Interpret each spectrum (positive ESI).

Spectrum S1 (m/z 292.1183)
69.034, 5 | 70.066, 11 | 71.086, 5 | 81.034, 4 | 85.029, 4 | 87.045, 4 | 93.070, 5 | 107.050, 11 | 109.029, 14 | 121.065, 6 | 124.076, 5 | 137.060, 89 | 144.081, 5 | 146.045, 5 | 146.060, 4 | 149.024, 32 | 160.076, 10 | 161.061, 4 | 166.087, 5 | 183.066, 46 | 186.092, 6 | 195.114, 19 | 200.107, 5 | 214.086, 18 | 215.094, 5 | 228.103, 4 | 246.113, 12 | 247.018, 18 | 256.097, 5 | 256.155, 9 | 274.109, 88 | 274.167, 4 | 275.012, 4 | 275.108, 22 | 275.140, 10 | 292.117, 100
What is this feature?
Not annotated. Observed at 351 s.

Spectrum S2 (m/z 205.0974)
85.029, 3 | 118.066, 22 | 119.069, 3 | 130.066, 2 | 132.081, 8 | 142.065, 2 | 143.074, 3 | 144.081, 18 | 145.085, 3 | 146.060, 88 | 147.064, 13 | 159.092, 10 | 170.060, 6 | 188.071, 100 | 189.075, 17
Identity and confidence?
Tryptophan, C11H12N2O2, [M+H]+, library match (level 2). SMILES NC(Cc1c[nH]c2ccccc12)C(=O)O Ambiguous: O=C(O)CNCc1c[nH]c2ccccc12 fits too. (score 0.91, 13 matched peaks). Observed at 297 s.
Peaks: m/z 118.066 C8H8N+; m/z 130.066 C9H8N+; m/z 132.081 C9H10N+; m/z 142.065 C10H8N+; m/z 144.081 C10H10N+; m/z 146.060 C9H8NO+; m/z 159.092 C10H11N2+; m/z 170.060 C11H8NO+; m/z 188.071 C11H10NO2+

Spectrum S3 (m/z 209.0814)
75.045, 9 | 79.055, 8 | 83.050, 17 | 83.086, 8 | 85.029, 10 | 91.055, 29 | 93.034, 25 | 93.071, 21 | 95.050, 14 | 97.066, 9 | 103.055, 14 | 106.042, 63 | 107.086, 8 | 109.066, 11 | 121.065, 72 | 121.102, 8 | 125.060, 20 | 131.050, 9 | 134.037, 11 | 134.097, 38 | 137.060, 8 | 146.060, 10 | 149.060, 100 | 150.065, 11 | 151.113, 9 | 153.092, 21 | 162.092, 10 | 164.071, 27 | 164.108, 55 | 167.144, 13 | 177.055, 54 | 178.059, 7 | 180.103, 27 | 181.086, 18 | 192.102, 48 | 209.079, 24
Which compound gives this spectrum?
The ion is C11H13O4+. May be an in-source fragment. Observed at 369 s.
Peaks: m/z 75.045 C3H7O2+; m/z 79.055 C6H7+; m/z 83.050 C5H7O+; m/z 85.029 C4H5O2+; m/z 91.055 C7H7+; m/z 93.034 C6H5O+; m/z 93.071 C7H9+; m/z 95.050 C6H7O+; m/z 97.066 C6H9O+; m/z 103.055 C8H7+; m/z 106.042 C7H6O+•; m/z 107.086 C8H11+; m/z 109.066 C7H9O+; m/z 121.065 C8H9O+; m/z 121.102 C9H13+; m/z 125.060 C7H9O2+; m/z 131.050 C9H7O+; m/z 134.037 C8H6O2+•; m/z 137.060 C8H9O2+; m/z 149.060 C9H9O2+; m/z 153.092 C9H13O2+; m/z 177.055 C10H9O3+; m/z 181.086 C10H13O3+

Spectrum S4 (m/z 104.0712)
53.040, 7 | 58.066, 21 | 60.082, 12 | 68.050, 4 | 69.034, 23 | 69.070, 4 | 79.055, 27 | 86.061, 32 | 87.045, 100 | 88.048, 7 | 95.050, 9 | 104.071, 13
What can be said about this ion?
Ion C4H10NO2+, likely [M+H]+ of C4H9NO2; structure open. Observed at 317 s.
Peaks: m/z 58.066 C3H8N+; m/z 60.082 C3H10N+; m/z 69.034 C4H5O+; m/z 86.061 C4H8NO+; m/z 87.045 C4H7O2+; m/z 104.071 C4H10NO2+ precursor
Structure candidates for C4H9NO2 [M+H]+, most likely first: gamma-Aminobutyric acid, NCCCC(=O)O (13%); other (87%)

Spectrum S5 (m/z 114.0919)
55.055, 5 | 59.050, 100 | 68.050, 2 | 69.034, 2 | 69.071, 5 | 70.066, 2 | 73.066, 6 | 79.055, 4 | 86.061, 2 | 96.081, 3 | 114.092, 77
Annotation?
The ion is C6H12NO+. Observed at 321 s.
Peaks: m/z 55.055 C4H7+; m/z 59.050 C3H7O+; m/z 69.071 C5H9+; m/z 73.066 C4H9O+; m/z 114.092 C6H12NO+ precursor

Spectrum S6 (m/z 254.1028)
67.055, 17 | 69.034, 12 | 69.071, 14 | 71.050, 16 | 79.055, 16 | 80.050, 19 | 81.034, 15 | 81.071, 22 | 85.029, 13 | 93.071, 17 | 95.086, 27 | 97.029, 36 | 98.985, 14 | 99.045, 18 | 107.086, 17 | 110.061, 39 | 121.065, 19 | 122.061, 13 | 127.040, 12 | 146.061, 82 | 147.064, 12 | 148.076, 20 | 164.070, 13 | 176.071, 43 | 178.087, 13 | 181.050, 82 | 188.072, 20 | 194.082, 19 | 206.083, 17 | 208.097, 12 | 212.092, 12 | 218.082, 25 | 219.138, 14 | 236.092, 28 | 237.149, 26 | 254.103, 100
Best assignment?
The ion is C12H16NO5+. Observed at 366 s.
Peaks: m/z 67.055 C5H7+; m/z 69.034 C4H5O+; m/z 69.071 C5H9+; m/z 71.050 C4H7O+; m/z 79.055 C6H7+; m/z 80.050 C5H6N+; m/z 81.034 C5H5O+; m/z 81.071 C6H9+; m/z 85.029 C4H5O2+; m/z 93.071 C7H9+; m/z 95.086 C7H11+; m/z 97.029 C5H5O2+; m/z 99.045 C5H7O2+; m/z 107.086 C8H11+; m/z 110.061 C6H8NO+; m/z 121.065 C8H9O+; m/z 122.061 C7H8NO+; m/z 127.040 C6H7O3+; m/z 146.061 C9H8NO+; m/z 148.076 C9H10NO+; m/z 164.070 C9H10NO2+; m/z 176.071 C10H10NO2+; m/z 178.087 C10H12NO2+; m/z 181.050 C9H9O4+; m/z 188.072 C11H10NO2+; m/z 194.082 C10H12NO3+; m/z 206.083 C11H12NO3+; m/z 212.092 C10H14NO4+; m/z 218.082 C12H12NO3+; m/z 236.092 C12H14NO4+; m/z 254.103 C12H16NO5+ precursor

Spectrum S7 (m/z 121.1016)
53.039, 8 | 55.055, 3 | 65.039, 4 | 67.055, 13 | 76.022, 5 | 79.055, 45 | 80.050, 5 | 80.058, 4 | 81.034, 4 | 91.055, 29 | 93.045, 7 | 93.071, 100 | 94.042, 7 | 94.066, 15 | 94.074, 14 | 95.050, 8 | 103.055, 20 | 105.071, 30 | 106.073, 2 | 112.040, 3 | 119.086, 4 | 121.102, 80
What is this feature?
The ion is C9H13+. May be an in-source fragment. Observed at 364 s.
Peaks: m/z 53.039 C4H5+; m/z 67.055 C5H7+; m/z 79.055 C6H7+; m/z 91.055 C7H7+; m/z 93.071 C7H9+; m/z 105.071 C8H9+; m/z 121.102 C9H13+ precursor

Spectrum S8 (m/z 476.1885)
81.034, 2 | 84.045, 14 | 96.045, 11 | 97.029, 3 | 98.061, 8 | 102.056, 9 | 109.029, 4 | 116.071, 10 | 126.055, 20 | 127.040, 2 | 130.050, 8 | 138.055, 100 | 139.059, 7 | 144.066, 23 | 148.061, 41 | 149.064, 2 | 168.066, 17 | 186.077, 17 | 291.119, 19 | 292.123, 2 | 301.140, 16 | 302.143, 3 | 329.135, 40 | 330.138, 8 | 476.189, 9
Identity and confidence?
[M+H]+ of C19H29N3O11. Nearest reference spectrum (anNAM)-Ae, CC(=O)NC1C2OCC(O2)C(O)C1OC(C)C(=O)NC(C)C(=O)NC(CCC(=O)O)C(=O)O; the fit is partial, so an isomer is as likely. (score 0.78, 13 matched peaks). Observed at 306 s.
Peaks: m/z 98.061 C5H8NO+; m/z 102.056 C4H8NO2+; m/z 116.071 C5H10NO2+; m/z 126.055 C6H8NO2+; m/z 130.050 C5H8NO3+; m/z 138.055 C7H8NO2+; m/z 144.066 C6H10NO3+; m/z 148.061 C5H10NO4+; m/z 168.066 C8H10NO3+; m/z 186.077 C8H12NO4+; m/z 301.140 C13H21N2O6+; m/z 329.135 C14H21N2O7+; m/z 476.189 C19H30N3O11+ precursor

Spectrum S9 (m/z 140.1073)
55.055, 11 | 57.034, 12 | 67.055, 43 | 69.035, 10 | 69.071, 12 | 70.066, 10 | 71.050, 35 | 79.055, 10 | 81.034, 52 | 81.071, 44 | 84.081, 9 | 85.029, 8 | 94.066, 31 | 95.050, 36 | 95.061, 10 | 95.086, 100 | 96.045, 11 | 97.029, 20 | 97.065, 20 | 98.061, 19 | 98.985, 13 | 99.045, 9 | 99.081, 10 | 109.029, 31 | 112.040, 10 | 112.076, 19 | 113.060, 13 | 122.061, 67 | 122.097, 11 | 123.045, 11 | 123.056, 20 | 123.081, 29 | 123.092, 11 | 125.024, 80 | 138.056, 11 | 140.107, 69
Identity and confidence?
The ion is C8H14NO+. Observed at 371 s.
Peaks: m/z 55.055 C4H7+; m/z 57.034 C3H5O+; m/z 67.055 C5H7+; m/z 69.035 C4H5O+; m/z 69.071 C5H9+; m/z 70.066 C4H8N+; m/z 71.050 C4H7O+; m/z 79.055 C6H7+; m/z 81.034 C5H5O+; m/z 81.071 C6H9+; m/z 84.081 C5H10N+; m/z 94.066 C6H8N+; m/z 95.050 C6H7O+; m/z 95.086 C7H11+; m/z 96.045 C5H6NO+; m/z 97.065 C6H9O+; m/z 98.061 C5H8NO+; m/z 99.081 C6H11O+; m/z 112.076 C6H10NO+; m/z 122.097 C8H12N+; m/z 123.081 C8H11O+; m/z 140.107 C8H14NO+ precursor

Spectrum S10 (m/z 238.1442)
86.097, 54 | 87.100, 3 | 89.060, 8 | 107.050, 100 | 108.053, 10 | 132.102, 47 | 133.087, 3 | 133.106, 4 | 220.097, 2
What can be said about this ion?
Ion C13H20NO3+, likely [M+H]+ of C13H19NO3; structure open. Class: Carboxylic acids and derivatives. Observed at 309 s.
Peaks: m/z 86.097 C5H12N+; m/z 107.050 C7H7O+; m/z 132.102 C6H14NO2+

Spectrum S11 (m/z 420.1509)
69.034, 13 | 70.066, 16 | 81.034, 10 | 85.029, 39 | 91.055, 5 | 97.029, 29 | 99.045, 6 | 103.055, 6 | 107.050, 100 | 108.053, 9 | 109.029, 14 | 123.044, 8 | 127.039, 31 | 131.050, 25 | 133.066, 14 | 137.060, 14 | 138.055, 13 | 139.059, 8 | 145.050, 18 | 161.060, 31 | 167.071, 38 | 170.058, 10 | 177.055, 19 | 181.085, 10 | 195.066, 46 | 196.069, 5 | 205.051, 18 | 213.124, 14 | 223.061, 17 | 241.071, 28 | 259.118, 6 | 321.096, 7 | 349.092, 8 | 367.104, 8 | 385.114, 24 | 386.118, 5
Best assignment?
The ion is C17H26NO11+. Observed at 340 s.
Peaks: m/z 69.034 C4H5O+; m/z 81.034 C5H5O+; m/z 85.029 C4H5O2+; m/z 91.055 C7H7+; m/z 97.029 C5H5O2+; m/z 99.045 C5H7O2+; m/z 103.055 C8H7+; m/z 107.050 C7H7O+; m/z 109.029 C6H5O2+; m/z 123.044 C7H7O2+; m/z 127.039 C6H7O3+; m/z 131.050 C9H7O+; m/z 133.066 C9H9O+; m/z 137.060 C8H9O2+; m/z 145.050 C6H9O4+; m/z 161.060 C10H9O2+; m/z 167.071 C9H11O3+; m/z 177.055 C10H9O3+; m/z 195.066 C10H11O4+; m/z 205.051 C11H9O4+; m/z 223.061 C11H11O5+; m/z 241.071 C11H13O6+; m/z 259.118 C12H19O6+; m/z 367.104 C17H19O9+; m/z 385.114 C17H21O10+

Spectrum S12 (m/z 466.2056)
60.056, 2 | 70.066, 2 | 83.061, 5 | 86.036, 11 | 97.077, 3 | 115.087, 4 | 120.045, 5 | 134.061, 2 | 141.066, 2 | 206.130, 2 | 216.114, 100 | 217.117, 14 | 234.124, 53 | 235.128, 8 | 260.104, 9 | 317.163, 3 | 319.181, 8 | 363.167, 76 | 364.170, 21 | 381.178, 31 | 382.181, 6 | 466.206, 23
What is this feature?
Not annotated. Observed at 349 s.

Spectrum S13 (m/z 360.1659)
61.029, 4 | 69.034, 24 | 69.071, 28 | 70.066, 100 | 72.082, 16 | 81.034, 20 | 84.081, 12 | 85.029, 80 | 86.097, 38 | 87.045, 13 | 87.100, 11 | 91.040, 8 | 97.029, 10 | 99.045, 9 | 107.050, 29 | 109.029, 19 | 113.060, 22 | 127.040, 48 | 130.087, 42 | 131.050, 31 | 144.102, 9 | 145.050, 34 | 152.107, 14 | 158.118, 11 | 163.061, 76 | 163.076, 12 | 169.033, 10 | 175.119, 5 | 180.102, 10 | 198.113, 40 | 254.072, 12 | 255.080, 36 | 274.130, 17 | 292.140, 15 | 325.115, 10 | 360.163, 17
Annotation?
The ion is C16H26NO8+. Observed at 354 s.
Peaks: m/z 61.029 C2H5O2+; m/z 69.034 C4H5O+; m/z 69.071 C5H9+; m/z 81.034 C5H5O+; m/z 85.029 C4H5O2+; m/z 87.045 C4H7O2+; m/z 91.040 C3H7O3+; m/z 97.029 C5H5O2+; m/z 99.045 C5H7O2+; m/z 107.050 C7H7O+; m/z 109.029 C6H5O2+; m/z 113.060 C6H9O2+; m/z 127.040 C6H7O3+; m/z 131.050 C9H7O+; m/z 145.050 C6H9O4+; m/z 152.107 C9H14NO+; m/z 158.118 C8H16NO2+; m/z 163.061 C6H11O5+; m/z 163.076 C10H11O2+; m/z 180.102 C10H14NO2+; m/z 198.113 C10H16NO3+; m/z 274.130 C12H20NO6+; m/z 292.140 C12H22NO7+; m/z 360.163 C16H26NO8+ precursor

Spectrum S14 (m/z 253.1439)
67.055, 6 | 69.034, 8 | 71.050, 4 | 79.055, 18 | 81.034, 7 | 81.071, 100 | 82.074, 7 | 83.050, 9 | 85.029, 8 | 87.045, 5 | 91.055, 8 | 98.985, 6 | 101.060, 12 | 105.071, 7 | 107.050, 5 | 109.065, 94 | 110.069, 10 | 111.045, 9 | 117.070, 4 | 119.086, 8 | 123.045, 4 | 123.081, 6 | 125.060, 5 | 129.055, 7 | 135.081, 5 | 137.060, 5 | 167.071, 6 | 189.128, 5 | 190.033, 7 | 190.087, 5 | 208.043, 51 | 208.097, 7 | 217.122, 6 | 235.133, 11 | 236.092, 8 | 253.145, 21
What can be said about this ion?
The ion is C14H21O4+. Observed at 309 s.
Peaks: m/z 67.055 C5H7+; m/z 69.034 C4H5O+; m/z 71.050 C4H7O+; m/z 79.055 C6H7+; m/z 81.034 C5H5O+; m/z 81.071 C6H9+; m/z 83.050 C5H7O+; m/z 85.029 C4H5O2+; m/z 87.045 C4H7O2+; m/z 91.055 C7H7+; m/z 101.060 C5H9O2+; m/z 105.071 C8H9+; m/z 107.050 C7H7O+; m/z 109.065 C7H9O+; m/z 111.045 C6H7O2+; m/z 117.070 C9H9+; m/z 119.086 C9H11+; m/z 123.045 C7H7O2+; m/z 123.081 C8H11O+; m/z 125.060 C7H9O2+; m/z 129.055 C6H9O3+; m/z 135.081 C9H11O+; m/z 137.060 C8H9O2+; m/z 167.071 C9H11O3+; m/z 189.128 C13H17O+; m/z 253.145 C14H21O4+ precursor

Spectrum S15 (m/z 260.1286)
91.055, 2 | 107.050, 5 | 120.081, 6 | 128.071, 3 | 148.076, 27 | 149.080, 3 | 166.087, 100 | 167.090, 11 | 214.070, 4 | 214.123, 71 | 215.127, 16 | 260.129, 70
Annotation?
Ion C15H18NO3+, likely [M+H]+ of C15H17NO3; structure open. Observed at 373 s.
Peaks: m/z 107.050 C7H7O+; m/z 120.081 C8H10N+; m/z 148.076 C9H10NO+; m/z 166.087 C9H12NO2+; m/z 214.123 C14H16NO+; m/z 260.129 C15H18NO3+ precursor

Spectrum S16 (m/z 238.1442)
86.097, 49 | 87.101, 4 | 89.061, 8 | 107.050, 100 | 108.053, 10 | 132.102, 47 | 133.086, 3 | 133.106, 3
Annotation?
Ion C13H20NO3+, likely [M+H]+ of C13H19NO3; structure open. Observed at 360 s.
Peaks: m/z 86.097 C5H12N+; m/z 107.050 C7H7O+; m/z 132.102 C6H14NO2+

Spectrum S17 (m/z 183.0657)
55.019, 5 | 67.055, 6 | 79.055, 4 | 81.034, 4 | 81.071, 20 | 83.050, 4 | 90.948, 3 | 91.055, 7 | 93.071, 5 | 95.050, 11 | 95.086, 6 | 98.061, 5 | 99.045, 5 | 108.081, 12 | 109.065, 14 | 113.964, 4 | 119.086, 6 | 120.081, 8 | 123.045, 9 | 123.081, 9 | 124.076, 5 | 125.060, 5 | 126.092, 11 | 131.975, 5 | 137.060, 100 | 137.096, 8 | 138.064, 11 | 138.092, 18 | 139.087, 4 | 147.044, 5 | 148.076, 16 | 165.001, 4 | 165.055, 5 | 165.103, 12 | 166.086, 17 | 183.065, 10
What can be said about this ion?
Ion C9H11O4+, likely [M+H]+ of C9H10O4; structure open. Observed at 303 s.
Peaks: m/z 55.019 C3H3O+; m/z 67.055 C5H7+; m/z 79.055 C6H7+; m/z 81.034 C5H5O+; m/z 81.071 C6H9+; m/z 83.050 C5H7O+; m/z 91.055 C7H7+; m/z 93.071 C7H9+; m/z 95.050 C6H7O+; m/z 95.086 C7H11+; m/z 99.045 C5H7O2+; m/z 109.065 C7H9O+; m/z 123.045 C7H7O2+; m/z 125.060 C7H9O2+; m/z 137.060 C8H9O2+; m/z 147.044 C9H7O2+; m/z 165.055 C9H9O3+; m/z 183.065 C9H11O4+ precursor

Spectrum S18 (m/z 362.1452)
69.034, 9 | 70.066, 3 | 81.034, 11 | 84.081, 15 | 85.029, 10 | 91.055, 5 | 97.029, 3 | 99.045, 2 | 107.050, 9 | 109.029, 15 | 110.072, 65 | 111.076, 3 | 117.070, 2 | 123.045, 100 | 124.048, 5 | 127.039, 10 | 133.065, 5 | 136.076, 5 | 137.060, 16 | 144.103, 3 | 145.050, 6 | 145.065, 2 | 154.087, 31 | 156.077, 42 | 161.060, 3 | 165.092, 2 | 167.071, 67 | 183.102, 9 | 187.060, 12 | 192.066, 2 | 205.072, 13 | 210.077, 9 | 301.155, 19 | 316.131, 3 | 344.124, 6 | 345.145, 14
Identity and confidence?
The ion is C15H24NO9+. Observed at 367 s.
Peaks: m/z 69.034 C4H5O+; m/z 81.034 C5H5O+; m/z 85.029 C4H5O2+; m/z 91.055 C7H7+; m/z 107.050 C7H7O+; m/z 109.029 C6H5O2+; m/z 123.045 C7H7O2+; m/z 127.039 C6H7O3+; m/z 133.065 C9H9O+; m/z 137.060 C8H9O2+; m/z 145.050 C6H9O4+; m/z 154.087 C8H12NO2+; m/z 167.071 C9H11O3+; m/z 183.102 C10H15O3+; m/z 187.060 C8H11O5+; m/z 205.072 C8H13O6+; m/z 210.077 C10H12NO4+

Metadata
Organism: Cyrtopodium glutiniferum
MS platform: Q Exactive Plus
Preparation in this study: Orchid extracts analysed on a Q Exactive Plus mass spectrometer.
Study design: Extracts of the orchid Cyrtopodium glutiniferum from the Brazilian Atlantic Forest were profiled by LC-MS for bioprospecting of potentially therapeutic compounds. Runs come from two sample groups, each with three samples injected in triplicate.
Project: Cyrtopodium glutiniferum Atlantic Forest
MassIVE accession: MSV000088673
